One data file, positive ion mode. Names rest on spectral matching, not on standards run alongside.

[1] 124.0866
- MZ=79.0523|INT=1
- MZ=83.0603|INT=4 [C4H7N2+ (loss of C2H3N)]
- MZ=107.0599|INT=2 [C6H7N2+ (loss of NH3)]
- MZ=115.9568|INT=1
- MZ=124.0873|INT=100 [precursor]
Call: Ion formula C6H10N3+; adduct and structure open. tR 8.0 min.

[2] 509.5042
- MZ=225.2304|INT=6
- MZ=226.2158|INT=26 [C14H28NO+]
- MZ=227.2260|INT=4
- MZ=243.2456|INT=14
- MZ=253.2652|INT=24 [C16H33N2+]
- MZ=254.2488|INT=77 [C16H32NO+]
- MZ=255.2501|INT=17
- MZ=271.2724|INT=65 [C16H35N2O+]
- MZ=272.2781|INT=13
- MZ=281.2958|INT=28 [C18H37N2+]
- MZ=282.2800|INT=100 [C18H36NO+]
- MZ=283.2830|INT=13
- MZ=299.3058|INT=50 [C18H39N2O+]
- MZ=300.3081|INT=13
- MZ=310.3068|INT=14
- MZ=310.3403|INT=5
- MZ=327.3380|INT=16 [C20H43N2O+ (loss of C12H22O)]
- MZ=509.5022|INT=50 [precursor]
Call: Ion C32H65N2O2+, likely [M+H]+ of C32H64N2O2; structure open. Likely class: Fatty Acyls. tR 9.3 min.
Candidates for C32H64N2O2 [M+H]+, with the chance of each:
N-[2-(tetradecanoylamino)ethyl]hexadecanamide, CCCCCCCCCCCCCCCC(=O)NCCNC(=O)CCCCCCCCCCCCC: 0.50
other: 0.50

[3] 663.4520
- MZ=233.0276|INT=11
- MZ=251.0440|INT=38
- MZ=252.0516|INT=16
- MZ=307.1053|INT=11
- MZ=327.0794|INT=56
- MZ=328.0811|INT=28
- MZ=383.1400|INT=39 [C22H24O4P+]
- MZ=439.2038|INT=78 [C26H32O4P+]
- MZ=440.2107|INT=21 [C26H33O4P+•]
- MZ=495.2620|INT=93
- MZ=496.2675|INT=23
- MZ=551.3246|INT=62 [C34H48O4P+ (loss of C8H16)]
- MZ=552.3289|INT=20
- MZ=607.3928|INT=100 [C38H56O4P+ (loss of C4H8)]
- MZ=608.4006|INT=35 [C38H57O4P+•]
- MZ=609.3909|INT=19
- MZ=641.4857|INT=13
- MZ=663.4483|INT=89 [precursor]
Call: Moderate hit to Tris(2,4-di-tert-butylphenyl)phosphate, CC(C)(C)c1ccc(OP(=O)(Oc2ccc(C(C)(C)C)cc2C(C)(C)C)Oc2ccc(C(C)(C)C)cc2C(C)(C)C)c(C(C)(C)C)c1; C42H63O4P as [M+H]+. The formula is firmer than the structure. Belongs to Organic acids and derivatives > Organic phosphoric acids and derivatives. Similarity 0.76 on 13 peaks. tR 9.6 min.

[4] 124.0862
- MZ=83.0597|INT=10 [C4H7N2+ (loss of C2H3N)]
- MZ=84.9584|INT=8
- MZ=96.0556|INT=12 [C4H6N3+ (loss of C2H4)]
- MZ=102.9656|INT=9
- MZ=124.0861|INT=100 [precursor]
Call: Ion formula C6H10N3+; adduct and structure open. tR 5.2 min.

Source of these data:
Source given for the study: Homo sapiens
Instrument: maXis
Study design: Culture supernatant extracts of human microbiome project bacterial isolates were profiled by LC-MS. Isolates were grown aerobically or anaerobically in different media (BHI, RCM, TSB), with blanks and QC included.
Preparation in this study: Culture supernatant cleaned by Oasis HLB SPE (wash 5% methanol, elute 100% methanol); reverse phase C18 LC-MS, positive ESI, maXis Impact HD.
This injection: medium: brain heart infusion broth; setting: aerobic; material: culture supernatant; extract: SPE, 100% methanol elution; method: C18 reverse phase, positive ESI, maXis Impact HD; strain: Staphylococcus epidermidis NIHLM015
Dataset: HMP cultures full set
Keywords: bacteria, cultures, gut
MassIVE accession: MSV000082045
